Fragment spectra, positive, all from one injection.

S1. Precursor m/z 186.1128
101.0601:100[C5H9O2+ (C4H7NO lost)] 87.0446:85[C4H7O2+ (C5H9NO lost)] 186.1125:47[C9H16NO3+ (precursor)] 119.9755:7 102.0634:7 118.9679:5 100.0762:4[C5H10NO+ (C4H6O2 lost)] 88.0478:4 88.0222:3 134.9623:2 121.9666:2 116.9521:2 163.9648:2 147.0667:2 86.0606:2 128.0709:2 117.9602:2 126.0919:1 114.1280:1
Call: The ion is C9H16NO3+. Estimated probability 0.99. tR 378 s.

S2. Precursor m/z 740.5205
599.5033:100[C39H67O4+] 600.5066:52 81.0705:49[C6H9+] 95.0860:41[C7H11+] 109.1015:20[C8H13+] 601.5158:17 93.0704:16[C7H9+] 123.1171:12[C9H15+] 121.1014:11[C9H13+] 107.0858:11[C8H11+] 79.0549:11[C6H7+] 306.2788:11[C20H36NO+] 83.0861:11[C6H11+] 133.1013:9[C10H13+] 263.2367:8[C18H31O+] 97.1017:7[C7H13+] 105.0715:7 135.1169:6[C10H15+] 227.2007:6[C14H27O2+] 91.0557:6 119.0858:6[C9H11+] 147.1188:5 337.2731:5[C21H37O3+] 185.1539:5[C11H21O2+] 161.1325:5[C12H17+] 96.0903:5 137.1328:5[C10H17+] 163.1483:4[C12H19+]
Call: Level 3: PE 36:4 | C41H74NO8P | [M+H]+. tR 376 s.

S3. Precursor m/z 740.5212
599.5032:100[C39H67O4+] 81.0705:51[C6H9+] 600.5068:50 95.0860:46[C7H11+] 306.2791:40[C20H36NO+] 109.1016:25[C8H13+] 601.5161:20 337.2733:16[C21H37O3+] 93.0704:16[C7H9+] 121.1014:15[C9H13+] 123.1172:13[C9H15+] 107.0859:13[C8H11+] 79.0549:12[C6H7+] 598.4915:11 83.0862:10[C6H11+] 597.4855:10[C32H70O7P+] 135.1171:9[C10H15+] 133.1013:9[C10H13+] 97.1017:8[C7H13+] 307.2884:7 119.0873:7 263.2367:7[C18H31O+] 91.0548:7[C7H7+] 149.1346:7 137.1326:7[C10H17+] 551.5047:7[C35H67O4+] 147.1169:6[C11H15+] 175.1482:6[C13H19+]
Call: phosphatidylethanolamine; PE 36:4; C41H74NO8P; [M+H]+. tR 401 s.

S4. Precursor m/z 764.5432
575.5029:100[C37H67O4+] 576.5066:46 81.0705:39[C6H9+] 95.0860:35[C7H11+] 109.1027:17 83.0861:14[C6H11+] 577.5169:14 120.9664:13 123.1172:11[C9H15+] 85.1019:10[C6H13+] 164.0085:10 107.0859:9[C8H11+] 97.1027:8 93.0714:8 134.9835:7[C3H4O4P+] 79.0556:7 135.1186:7 121.1028:6 184.0762:6 337.2800:6 239.2405:6 137.1346:6 623.5097:4 525.3598:4 574.4983:3 195.0053:3 133.1024:3 119.0868:2
Call: Level 3: PG 34:2 | C40H75O10P | [M+NH4]+. tR 403 s.

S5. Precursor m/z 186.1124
101.0602:100[C5H9O2+ (C4H7NO lost)] 87.0446:92[C4H7O2+ (C5H9NO lost)] 186.1125:50[C9H16NO3+ (precursor)] 102.0634:7 119.9756:5 100.0762:5[C5H10NO+ (C4H6O2 lost)] 88.0479:4 118.9677:3 88.0218:2 121.9663:2 126.0915:2 165.0092:2 134.9628:1 147.0665:1 123.9649:1 112.0763:1 116.9521:1 162.9925:1 163.9650:1
Call: The ion is C9H16NO3+. Estimated probability 0.99. tR 402 s.

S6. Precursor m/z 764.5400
575.5032:100[C37H67O4+] 576.5066:52 95.0860:38[C7H11+] 81.0705:35[C6H9+] 109.1015:20[C8H13+] 134.9819:19 262.2523:18[C18H32N+] 577.5153:16 83.0862:14[C6H11+] 120.9665:11 764.5385:11[C40H79NO10P+ (precursor)] 121.1014:10[C9H13+] 123.1170:10[C9H15+] 525.3649:10 85.1025:9 93.0713:9 107.0871:9 97.1028:8 164.0104:8[C4H7NO4P+] 79.0557:7 184.0762:7 133.1029:6 337.2797:6 135.1177:5[C10H15+] 263.2398:4 637.3569:4 119.0870:3 105.0712:3
Call: PG 34:2, C40H75O10P, [M+NH4]+; phosphatidylglycerol (or its isomer BMP) by its class-specific fragments. tR 385 s.

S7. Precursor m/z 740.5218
599.5032:100[C39H67O4+] 600.5063:50 81.0705:46[C6H9+] 95.0860:35[C7H11+] 306.2790:23[C20H36NO+] 601.5157:21 109.1015:20[C8H13+] 93.0704:17[C7H9+] 121.1014:12[C9H13+] 107.0860:11[C8H11+] 123.1170:11[C9H15+] 337.2736:10[C21H37O3+] 79.0548:10[C6H7+] 133.1013:10[C10H13+] 598.4892:8 83.0870:7 91.0548:7[C7H7+] 135.1167:7[C10H15+] 263.2412:7 97.1018:6[C7H13+] 262.2528:6[C18H32N+] 119.0871:6 597.4880:6 137.1325:5[C10H17+] 147.1189:5 161.1329:5[C12H17+] 551.5016:5 307.2829:5
Call: Level 3: PE 36:4 | C41H74NO8P | [M+H]+. tR 389 s.

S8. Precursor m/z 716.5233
575.5029:100[C37H67O4+] 576.5065:50 95.0860:28[C7H11+] 81.0704:26[C6H9+] 109.1014:17[C8H13+] 83.0861:10[C6H11+] 123.1170:9[C9H15+] 85.1017:8[C6H13+] 577.5110:8 93.0714:7 97.1016:6[C7H13+] 121.1012:5[C9H13+] 107.0859:5[C8H11+] 306.2786:5[C20H36NO+] 239.2411:4 133.1012:4[C10H13+] 79.0549:4 96.0894:3 135.1170:3 574.4959:3 263.2375:3 137.1328:3 91.0550:3 337.2744:3 105.0714:3 184.0762:3 147.1187:3 313.2785:3
Call: Level 3: PE 34:2 | C39H74NO8P | [M+H]+. tR 376 s.

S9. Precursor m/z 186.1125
101.0601:100[C5H9O2+ (C4H7NO lost)] 87.0446:89[C4H7O2+ (C5H9NO lost)] 186.1125:46[C9H16NO3+ (precursor)] 119.9754:6 102.0633:6 88.0479:5 100.0761:4[C5H10NO+ (C4H6O2 lost)] 118.9676:4 88.0222:2 117.9598:2 116.9523:2 134.9621:2 121.9664:2 126.0916:2 86.0606:2 163.9651:2 165.0082:1 114.1283:1 128.0706:1 112.0759:1 117.9803:1 141.9835:1
Call: The ion is C9H16NO3+. Estimated probability 0.99. tR 384 s.

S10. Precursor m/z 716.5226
575.5033:100[C37H67O4+] 576.5066:48 95.0861:35[C7H11+] 81.0705:30[C6H9+] 109.1015:21[C8H13+] 83.0861:12[C6H11+] 123.1171:11[C9H15+] 85.1017:11[C6H13+] 97.1027:9 93.0704:9[C7H9+] 577.5123:8 121.1014:7[C9H13+] 107.0871:6 716.5190:5[C39H75NO8P+ (precursor)] 135.1187:5 79.0549:5[C6H7+] 239.2375:5[C16H31O+] 133.1031:4 601.5281:4 306.2787:4[C20H36NO+] 137.1327:4 82.0739:4 119.0872:4 574.4919:4 262.2573:3 91.0557:3 447.3562:3 575.3740:3
Call: [M+H]+ of PE 34:2, C39H74NO8P (rule-based lipid annotation). tR 393 s.

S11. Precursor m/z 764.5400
575.5032:100[C37H67O4+] 576.5065:51 95.0860:30[C7H11+] 81.0705:25[C6H9+] 577.5140:16 109.1016:15[C8H13+] 120.9663:11 83.0862:10[C6H11+] 164.0107:10[C4H7NO4P+] 85.1027:8 134.9837:8[C3H4O4P+] 123.1185:7 93.0711:7 79.0556:6 121.1030:6 764.5306:5 107.0871:5 97.1028:5 337.2791:5 525.3671:5 653.4855:5 86.0979:5 335.1727:5 637.3590:5 135.1185:5 133.1030:4 313.2775:3 89.0609:3
Call: Fragments are those of a phosphatidylglycerol (or its isomer BMP). Mass fits PG 34:2, C40H75O10P, as [M+NH4]+. tR 393 s.

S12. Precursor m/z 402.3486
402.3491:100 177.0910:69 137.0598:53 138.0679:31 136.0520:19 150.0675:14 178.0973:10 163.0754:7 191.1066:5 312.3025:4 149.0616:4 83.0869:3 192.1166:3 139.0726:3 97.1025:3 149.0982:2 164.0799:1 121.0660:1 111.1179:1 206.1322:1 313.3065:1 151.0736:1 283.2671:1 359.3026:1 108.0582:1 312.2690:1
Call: Unassigned. tR 399 s.

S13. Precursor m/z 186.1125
101.0601:100[C5H9O2+ (C4H7NO lost)] 87.0446:96[C4H7O2+ (C5H9NO lost)] 186.1125:50[C9H16NO3+ (precursor)] 102.0633:6 88.0480:5 119.9754:5 100.0762:5[C5H10NO+ (C4H6O2 lost)] 118.9679:3 88.0219:2 126.0914:2 121.9663:2 163.9650:2 165.0080:2 116.9521:1 128.0708:1 134.9622:1 162.9924:1 86.0606:1 147.0668:1
Call: The ion is C9H16NO3+. Estimated probability 0.99. tR 396 s.

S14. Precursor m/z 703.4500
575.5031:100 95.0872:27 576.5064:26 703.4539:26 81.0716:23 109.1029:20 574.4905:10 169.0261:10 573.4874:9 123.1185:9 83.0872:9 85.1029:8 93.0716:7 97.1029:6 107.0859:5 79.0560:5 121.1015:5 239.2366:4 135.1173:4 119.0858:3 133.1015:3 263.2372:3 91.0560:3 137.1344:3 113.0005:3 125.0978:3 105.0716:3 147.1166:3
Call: Unassigned. tR 382 s.

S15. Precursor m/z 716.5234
575.5032:100[C37H67O4+] 576.5067:46 95.0860:33[C7H11+] 81.0705:31[C6H9+] 264.2685:25[C18H34N+] 109.1015:18[C8H13+] 83.0860:12[C6H11+] 123.1185:11 85.1018:10[C6H13+] 93.0704:8[C7H9+] 577.5136:8 121.1018:7[C9H13+] 97.1027:7 107.0870:5 79.0556:5 135.1188:5 137.1342:4 265.2759:4 306.2843:4 239.2412:4 252.2728:4 161.1345:4 133.1030:4 263.2407:3 105.0714:3 574.5033:3 313.2782:3 575.3743:3
Call: Lipid: PE 34:2 (C39H74NO8P, [M+H]+). tR 399 s.

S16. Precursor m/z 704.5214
575.5032:100[C37H67O4+] 576.5068:56 95.0860:31[C7H11+] 81.0705:26[C6H9+] 109.1015:17[C8H13+] 169.0260:12[C4H10O5P+] 85.1018:10[C6H13+] 83.0862:10[C6H11+] 577.5097:10 123.1171:9[C9H15+] 97.1017:8[C7H13+] 93.0704:6[C7H9+] 121.1015:6[C9H13+] 79.0550:5[C6H7+] 107.0871:5 137.1345:5 184.0735:4[C5H15NO4P+] 239.2412:4 574.4920:4 135.1186:4 313.2802:4 133.1029:3 161.1346:3 96.0905:3 263.2415:3 113.0015:3 105.0714:3 149.1344:3
Call: The ion is C38H75NO8P+. Class: Glycerophospholipids. Estimated probability 0.97. tR 378 s.

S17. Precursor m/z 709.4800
134.9819:100[CH5NaO4P+] 597.4857:66 598.4890:34 709.4904:28 95.0860:22[C7H11+] 81.0705:21[C6H9+] 599.4996:19[C37H68NaO4+] 575.5038:14 109.1016:13[C8H13+] 93.0705:9[C7H9+] 83.0862:8[C6H11+] 576.5091:6 85.1018:6[C6H13+] 107.0871:6 121.1029:5 133.1029:5 91.0556:4 123.1184:4 135.1184:4 119.0870:4 521.4289:4 596.4878:4 79.0556:4 97.1026:3 383.2493:3 149.1342:3 595.4793:3 169.0280:3
Call: C38H71NaO8P+; most likely C38H71O8P as [M+Na]+. No structure assigned. Class: Glycerophospholipids. Estimated probability 0.95. tR 401 s.
Ranked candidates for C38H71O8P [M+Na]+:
CCCCCC=CCC=CCCCCCCCC(=O)OC(COC(=O)CCCCCCCCCCCCCCC)COP(=O)(O)OC (30%)
CCCCCC=CCC=CCCCCCCCC(=O)OCC(COP(=O)(O)OC)OC(=O)CCCCCCCCCCCCCCC (in silico) (5%)
CCCCCCC=CCC=CCCCCCCCC(=O)OC(COC(=O)CCCCCCCCCCCCCC)COP(=O)(O)OC (4%)
CCCCCC=CCC=CCCCCCCCCCC(=O)OC(COC(=O)CCCCCCCCCCCCC)COP(=O)(O)OC (3%)
not listed (58%)

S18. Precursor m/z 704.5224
575.5032:100[C37H67O4+] 576.5070:51 95.0861:29[C7H11+] 81.0705:28[C6H9+] 109.1016:17[C8H13+] 169.0285:11 577.5110:10 83.0862:9[C6H11+] 123.1170:9[C9H15+] 85.1018:8[C6H13+] 97.1027:7 93.0705:6[C7H9+] 239.2368:6[C16H31O+] 263.2373:5[C18H31O+] 121.1013:5[C9H13+] 283.2682:5 133.1030:4 79.0548:4 107.0860:4 137.1326:4 313.2792:3 574.5018:3 575.3752:3 447.3568:3 147.1186:3 113.0015:2 119.0872:2 135.1187:2
Call: The ion is C38H75NO8P+. Class: Glycerophospholipids. Estimated probability 1.00. tR 392 s.

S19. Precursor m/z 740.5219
599.5032:100[C39H67O4+] 600.5067:53 81.0705:51[C6H9+] 95.0860:44[C7H11+] 262.2529:31[C18H32N+] 109.1015:23[C8H13+] 601.5148:19 306.2791:17[C20H36NO+] 93.0704:16[C7H9+] 123.1170:14[C9H15+] 121.1014:13[C9H13+] 79.0549:13[C6H7+] 83.0862:12[C6H11+] 107.0858:11[C8H11+] 133.1013:10[C10H13+] 337.2738:9[C21H37O3+] 135.1170:8[C10H15+] 91.0547:7[C7H7+] 119.0857:7[C9H11+] 147.1170:7[C11H15+] 105.0703:7[C8H9+] 97.1028:6 161.1347:6 263.2611:5 163.1502:5 263.2395:5 137.1343:5 447.3479:4[C28H47O4+]
Call: phosphatidylethanolamine; PE 36:4; C41H74NO8P; [M+H]+. tR 383 s.

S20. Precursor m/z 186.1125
101.0602:100[C5H9O2+ (C4H7NO lost)] 87.0446:88[C4H7O2+ (C5H9NO lost)] 186.1125:48[C9H16NO3+ (precursor)] 102.0635:7 119.9754:6 88.0479:5 100.0761:5[C5H10NO+ (C4H6O2 lost)] 118.9678:3 88.0220:3 116.9524:2 134.9627:2 126.0916:2 165.0087:2 121.9662:2 112.0758:2 117.9598:2 163.9651:2 135.9702:1 123.9646:1 147.0667:1 162.9926:1 116.9724:1
Call: The ion is C9H16NO3+. Estimated probability 0.99. tR 390 s.

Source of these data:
Species: Zea mays
Acquired on: Q-Exactive
Sample metadata: health: infected; method: Q-Exactive LC-MS/MS
Dataset: 3D-Maize I
